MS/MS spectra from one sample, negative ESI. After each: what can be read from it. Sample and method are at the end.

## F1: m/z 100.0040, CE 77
# big peaks
41.9985 [CNO- loss of C2H2O2]	42.9997	72.9932 [C2HO3- loss of HCN]	100.0041 [C3H2NO3- (precursor)]
# mid-size peaks
56.0144 [C2H2NO- loss of CO2]	57.0347	61.9885
Interpretation: The ion is C3H2NO3-. (p = 0.99). Retention time: 3.9 min.

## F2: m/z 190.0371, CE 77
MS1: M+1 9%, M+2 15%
# big peaks
147.0314	190.0371 [C7H4N5O2- (precursor)]
# mid-size peaks
50.0037 [C3N- loss of C4H4N4O2]	66.0098	92.0254 [C4H2N3- loss of C3H2N2O2]	119.0364 [C5H3N4- loss of C2HNO2]	144.0206	148.0154
# small peaks
61.9883	65.0145 [C3HN2- loss of C4H3N3O2]
Interpretation: Ion C7H4N5O2-, likely [M-H]- of C7H5N5O2; structure open. Likely class: Pteridines and derivatives. (p = 0.98). Retention time: 3.9 min.
Ranked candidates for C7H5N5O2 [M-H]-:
  2-amino-4-oxo-1H-pteridine-6-carbaldehyde, Nc1nc(=O)c2nc(C=O)cnc2[nH]1 0.35
  7-amino-8H-pyrazino[2,3-e][1,3]diazepine-5,9-dione, Nc1nc(=O)c2nccnc2c(=O)[nH]1 0.09
  ADG, NC(=O)C1=C2C(=O)N=C(N)N=C2N=C1 0.04
  2-amino-7-methylpteridine-4,6-dione, CC1=NC2=NC(N)=NC(=O)C2=NC1=O 0.04
  something else 0.48

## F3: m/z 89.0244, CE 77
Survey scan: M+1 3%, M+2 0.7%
# big peaks
89.0244 [C3H5O3- (precursor)]
# mid-size peaks
43.0189 [C2H3O- loss of CH2O2]
# small peaks
41.0033 [C2HO- loss of CH4O2]	45.0587	59.0139 [C2H3O2- loss of CH2O]	71.0138 [C3H3O2- loss of H2O]	87.0089
Interpretation: The ion is C3H5O3-. (p = 1.00). Retention time: 4.0 min.

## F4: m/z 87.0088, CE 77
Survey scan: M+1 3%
# big peaks
87.0088 [C3H3O3- (precursor)]
# mid-size peaks
41.0033 [C2HO- loss of CH2O2]
# small peaks
41.9986	53.9753	59.0140 [C2H3O2- loss of CO]	72.9932 [C2HO3- loss of CH2]
Interpretation: The ion is C3H3O3-. (p = 1.00). Retention time: 4.0 min.

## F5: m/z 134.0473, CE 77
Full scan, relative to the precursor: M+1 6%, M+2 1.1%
# big peaks
134.0473 [C5H4N5- (precursor)]
# mid-size peaks
107.0364 [C4H3N4- loss of HCN]
# small peaks
65.0145 [C3HN2- loss of C2H3N3]	68.0254	92.0254 [C4H2N3- loss of CH2N2]
Interpretation: C5H5N5, seen as [M-H]-; assigned to Adenine, Nc1nc[nH]c2ncnc1-2. (p = 0.95). Retention time: 4.0 min.
Ranked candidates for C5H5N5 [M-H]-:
  Adenine, Nc1nc[nH]c2ncnc1-2 0.95
  something else 0.05

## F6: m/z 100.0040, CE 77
# big peaks
41.9985 [CNO- loss of C2H2O2]	42.9997	72.9931 [C2HO3- loss of HCN]	100.0041 [C3H2NO3- (precursor)]
# mid-size peaks
45.0006	47.8997	47.9011	56.0142 [C2H2NO- loss of CO2]	57.0347	61.9884
Interpretation: The ion is C3H2NO3-. (p = 0.99). Retention time: 4.0 min.

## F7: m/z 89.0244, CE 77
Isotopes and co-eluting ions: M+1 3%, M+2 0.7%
# big peaks
89.0244 [C3H5O3- (precursor)]
# mid-size peaks
43.0189 [C2H3O- loss of CH2O2]
# small peaks
41.0033 [C2HO- loss of CH4O2]	59.0139 [C2H3O2- loss of CH2O]	71.0139 [C3H3O2- loss of H2O]	85.0545	87.0088
Interpretation: The ion is C3H5O3-. May be an in-source fragment. (p = 1.00). Retention time: 4.0 min.

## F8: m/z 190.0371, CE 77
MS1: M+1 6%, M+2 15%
# big peaks
147.0313	190.0370 [C7H4N5O2- (precursor)]
# mid-size peaks
50.0036 [C3N- loss of C4H4N4O2]	61.9884	66.0098	119.0363 [C5H3N4- loss of C2HNO2]	144.0203	144.8664	148.0151
# small peaks
92.0255 [C4H2N3- loss of C3H2N2O2]
Interpretation: Ion C7H4N5O2-, likely [M-H]- of C7H5N5O2; structure open. Likely class: Pteridines and derivatives. (p = 0.98). Retention time: 4.0 min.
Ranked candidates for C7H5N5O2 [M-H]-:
  2-amino-4-oxo-1H-pteridine-6-carbaldehyde, Nc1nc(=O)c2nc(C=O)cnc2[nH]1 0.35
  7-amino-8H-pyrazino[2,3-e][1,3]diazepine-5,9-dione, Nc1nc(=O)c2nccnc2c(=O)[nH]1 0.09
  ADG, NC(=O)C1=C2C(=O)N=C(N)N=C2N=C1 0.04
  2-amino-7-methylpteridine-4,6-dione, CC1=NC2=NC(N)=NC(=O)C2=NC1=O 0.04
  something else 0.48

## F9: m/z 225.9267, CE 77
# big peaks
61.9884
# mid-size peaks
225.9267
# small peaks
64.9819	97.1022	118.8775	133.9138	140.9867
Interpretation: The ion is best explained as C3H2BrFN3O3-. Retention time: 4.0 min.

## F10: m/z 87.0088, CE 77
# big peaks
87.0088 [C3H3O3- (precursor)]
# mid-size peaks
41.0033 [C2HO- loss of CH2O2]
# small peaks
44.0142	59.0139 [C2H3O2- loss of CO]	72.9930 [C2HO3- loss of CH2]
Interpretation: The ion is C3H3O3-. (p = 1.00). Retention time: 4.0 min.

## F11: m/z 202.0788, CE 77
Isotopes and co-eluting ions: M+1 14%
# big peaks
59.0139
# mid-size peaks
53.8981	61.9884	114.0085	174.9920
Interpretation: No annotation. Retention time: 4.0 min.

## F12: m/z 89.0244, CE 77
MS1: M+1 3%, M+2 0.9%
# big peaks
89.0245 [C3H5O3- (precursor)]
# mid-size peaks
43.0190 [C2H3O- loss of CH2O2]
# small peaks
41.0033 [C2HO- loss of CH4O2]	59.0139 [C2H3O2- loss of CH2O]	71.0138 [C3H3O2- loss of H2O]	87.0088
Interpretation: The ion is C3H5O3-. May be an in-source fragment. (p = 1.00). Retention time: 4.1 min.

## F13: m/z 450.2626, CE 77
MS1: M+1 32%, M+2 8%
# big peaks
253.2175 [C16H29O2- loss of C5H12NO5P]
# mid-size peaks
61.9884	78.9591 [O3P-]	140.0119 [C2H7NO4P-]	196.0381 [C5H11NO5P-]	450.2610 [C21H41NO7P- (precursor)]
# small peaks
62.9652	127.9799	291.2717	445.7700
Interpretation: Level 3: LPE 16:1 | C21H42NO7P | [M-H]-. Retention time: 4.1 min.

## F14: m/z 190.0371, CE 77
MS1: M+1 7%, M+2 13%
# big peaks
147.0313	190.0370 [C7H4N5O2- (precursor)]
# mid-size peaks
50.0036 [C3N- loss of C4H4N4O2]	61.9884	66.0098	119.0364 [C5H3N4- loss of C2HNO2]	144.0203	144.8665	148.0153
# small peaks
67.0301
Interpretation: The ion is C7H4N5O2-. Likely class: Pteridines and derivatives. (p = 1.00). Retention time: 4.1 min.

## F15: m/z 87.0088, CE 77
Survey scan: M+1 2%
# big peaks
87.0088 [C3H3O3- (precursor)]
# mid-size peaks
41.0034 [C2HO- loss of CH2O2]
# small peaks
41.9985	42.9983	59.0138 [C2H3O2- loss of CO]	72.9932 [C2HO3- loss of CH2]
Interpretation: The ion is C3H3O3-. (p = 1.00). Retention time: 4.1 min.

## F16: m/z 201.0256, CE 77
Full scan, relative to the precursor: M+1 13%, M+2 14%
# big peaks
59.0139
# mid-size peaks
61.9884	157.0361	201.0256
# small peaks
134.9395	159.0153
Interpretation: No annotation. Retention time: 4.1 min.

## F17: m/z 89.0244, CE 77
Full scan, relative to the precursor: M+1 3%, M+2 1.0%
# big peaks
89.0244 [C3H5O3- (precursor)]
# mid-size peaks
43.0189 [C2H3O- loss of CH2O2]
# small peaks
41.0033 [C2HO- loss of CH4O2]	59.0139 [C2H3O2- loss of CH2O]	71.0139 [C3H3O2- loss of H2O]	87.0088
Interpretation: The ion is C3H5O3-. (p = 1.00). Retention time: 4.2 min.

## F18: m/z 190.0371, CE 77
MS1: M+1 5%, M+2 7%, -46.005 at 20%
# big peaks
147.0314	190.0371 [C7H4N5O2- (precursor)]
# mid-size peaks
50.0036 [C3N- loss of C4H4N4O2]	61.9883	66.0098	119.0364 [C5H3N4- loss of C2HNO2]	144.0202	144.8666	148.0155
# small peaks
92.0255 [C4H2N3- loss of C3H2N2O2]
Interpretation: The ion is C7H4N5O2-. Likely class: Pteridines and derivatives. (p = 1.00). Retention time: 4.2 min.

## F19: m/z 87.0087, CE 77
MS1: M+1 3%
# big peaks
87.0088 [C3H3O3- (precursor)]
# mid-size peaks
41.0033 [C2HO- loss of CH2O2]
# small peaks
41.9985	44.0142	45.9227	46.9008	72.9933 [C2HO3- loss of CH2]
Interpretation: The ion is C3H3O3-. (p = 1.00). Retention time: 4.2 min.

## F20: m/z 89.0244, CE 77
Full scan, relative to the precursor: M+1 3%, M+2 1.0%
# big peaks
89.0244 [C3H5O3- (precursor)]
# mid-size peaks
43.0189 [C2H3O- loss of CH2O2]
# small peaks
41.0033 [C2HO- loss of CH4O2]	52.0834	59.0138 [C2H3O2- loss of CH2O]	71.0138 [C3H3O2- loss of H2O]	87.0086
Interpretation: The ion is C3H5O3-. (p = 1.00). Retention time: 4.2 min.

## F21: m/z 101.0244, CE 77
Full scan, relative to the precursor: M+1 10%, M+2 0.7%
# big peaks
57.0346 [C3H5O- loss of CO2]	101.0244 [C4H5O3- (precursor)]
# mid-size peaks
71.0139 [C3H3O2- loss of CH2O]	73.0296 [C3H5O2- loss of CO]
# small peaks
41.9984	44.9982 [CHO2- loss of C3H4O]	55.0190 [C3H3O- loss of CH2O2]	55.9543	59.0138 [C2H3O2- loss of C2H2O]	61.9884
Interpretation: The ion is C4H5O3-. (p = 1.00). Retention time: 4.3 min.

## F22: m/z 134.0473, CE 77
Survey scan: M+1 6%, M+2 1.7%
# big peaks
134.0473 [C5H4N5- (precursor)]
# mid-size peaks
107.0364 [C4H3N4- loss of HCN]
# small peaks
65.0145 [C3HN2- loss of C2H3N3]	68.0254	92.0255 [C4H2N3- loss of CH2N2]
Interpretation: C5H5N5, seen as [M-H]-; assigned to Adenine, Nc1nc[nH]c2ncnc1-2. (p = 0.95). Retention time: 4.3 min.
Ranked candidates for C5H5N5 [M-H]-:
  Adenine, Nc1nc[nH]c2ncnc1-2 0.95
  something else 0.05

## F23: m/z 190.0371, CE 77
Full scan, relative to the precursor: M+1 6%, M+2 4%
# big peaks
147.0314	190.0371 [C7H4N5O2- (precursor)]
# mid-size peaks
50.0036 [C3N- loss of C4H4N4O2]	61.9884	66.0098	92.0255 [C4H2N3- loss of C3H2N2O2]	119.0365 [C5H3N4- loss of C2HNO2]	144.0203	144.8666	148.0154
Interpretation: The ion is C7H4N5O2-. Likely class: Pteridines and derivatives. (p = 1.00). Retention time: 4.3 min.

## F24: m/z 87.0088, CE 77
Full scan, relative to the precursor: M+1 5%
# big peaks
87.0088 [C3H3O3- (precursor)]
# mid-size peaks
41.0033 [C2HO- loss of CH2O2]
# small peaks
40.9832	59.0137 [C2H3O2- loss of CO]	72.9932 [C2HO3- loss of CH2]
Interpretation: The ion is C3H3O3-. (p = 1.00). Retention time: 4.3 min.

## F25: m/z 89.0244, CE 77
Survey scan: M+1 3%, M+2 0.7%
# big peaks
89.0244 [C3H5O3- (precursor)]
# mid-size peaks
43.0189 [C2H3O- loss of CH2O2]
# small peaks
41.0033 [C2HO- loss of CH4O2]	47.9614	59.0139 [C2H3O2- loss of CH2O]	71.0139 [C3H3O2- loss of H2O]	87.0088
Interpretation: The ion is C3H5O3-. (p = 1.00). Retention time: 4.3 min.

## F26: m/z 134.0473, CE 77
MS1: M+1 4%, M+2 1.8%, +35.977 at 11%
# big peaks
134.0473 [C5H4N5- (precursor)]
# mid-size peaks
107.0364 [C4H3N4- loss of HCN]
# small peaks
65.0145 [C3HN2- loss of C2H3N3]	68.0254	92.0254 [C4H2N3- loss of CH2N2]
Interpretation: C5H5N5, seen as [M-H]-; assigned to Adenine, Nc1nc[nH]c2ncnc1-2. (p = 0.95). Retention time: 4.3 min.
Ranked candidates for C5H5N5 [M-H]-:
  Adenine, Nc1nc[nH]c2ncnc1-2 0.95
  something else 0.05

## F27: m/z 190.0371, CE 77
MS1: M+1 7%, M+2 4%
# big peaks
147.0313	190.0370 [C7H4N5O2- (precursor)]
# mid-size peaks
50.0036 [C3N- loss of C4H4N4O2]	61.9883	66.0098	92.0255 [C4H2N3- loss of C3H2N2O2]	119.0364 [C5H3N4- loss of C2HNO2]	144.0203	144.8665	148.0153
Interpretation: Ion C7H4N5O2-, likely [M-H]- of C7H5N5O2; structure open. Likely class: Pteridines and derivatives. (p = 0.98). Retention time: 4.4 min.
Ranked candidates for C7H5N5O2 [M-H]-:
  2-amino-4-oxo-1H-pteridine-6-carbaldehyde, Nc1nc(=O)c2nc(C=O)cnc2[nH]1 0.35
  7-amino-8H-pyrazino[2,3-e][1,3]diazepine-5,9-dione, Nc1nc(=O)c2nccnc2c(=O)[nH]1 0.09
  ADG, NC(=O)C1=C2C(=O)N=C(N)N=C2N=C1 0.04
  2-amino-7-methylpteridine-4,6-dione, CC1=NC2=NC(N)=NC(=O)C2=NC1=O 0.04
  something else 0.48

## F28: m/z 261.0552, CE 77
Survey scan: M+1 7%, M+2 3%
# big peaks
74.0248 [C2H4NO2- loss of C7H9NO3S]	87.0566 [C3H7N2O- loss of C6H6O4S]	97.0408 [C4H5N2O- loss of C5H8O4S]	99.0567 [C4H7N2O- loss of C5H6O4S]	112.0407 [C5H6NO2- loss of C4H7NO3S]	140.0717 [C7H10NO2- loss of C2H3NO3S]	155.0828 [C7H11N2O2- loss of C2H2O3S]	165.0669 [C8H9N2O2- loss of CH4O3S]	183.0780 [C8H11N2O3- loss of CH2O2S]	227.0677 [C9H11N2O5- loss of H2S]
Interpretation: The ion is C9H13N2O5S-. Likely class: Carboxylic acids and derivatives. (p = 1.00). Retention time: 4.4 min.

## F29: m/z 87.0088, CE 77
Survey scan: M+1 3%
# big peaks
87.0088 [C3H3O3- (precursor)]
# mid-size peaks
41.0033 [C2HO- loss of CH2O2]
# small peaks
41.9985	43.0189 [C2H3O- loss of CO2]	59.0140 [C2H3O2- loss of CO]	72.9930 [C2HO3- loss of CH2]
Interpretation: The ion is C3H3O3-. (p = 1.00). Retention time: 4.4 min.

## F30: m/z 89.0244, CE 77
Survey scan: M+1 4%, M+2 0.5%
# big peaks
89.0245 [C3H5O3- (precursor)]
# mid-size peaks
43.0189 [C2H3O- loss of CH2O2]
# small peaks
41.0033 [C2HO- loss of CH4O2]	71.0138	87.0088
Interpretation: The ion is C3H5O3-. (p = 1.00). Retention time: 4.4 min.

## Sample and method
Source: Mus musculus
MS platform: Thermo orbitrap exploris 240
Genotype: MBC knockout
Time: 2 h
Material: differentiated brown adipocytes
Treatment: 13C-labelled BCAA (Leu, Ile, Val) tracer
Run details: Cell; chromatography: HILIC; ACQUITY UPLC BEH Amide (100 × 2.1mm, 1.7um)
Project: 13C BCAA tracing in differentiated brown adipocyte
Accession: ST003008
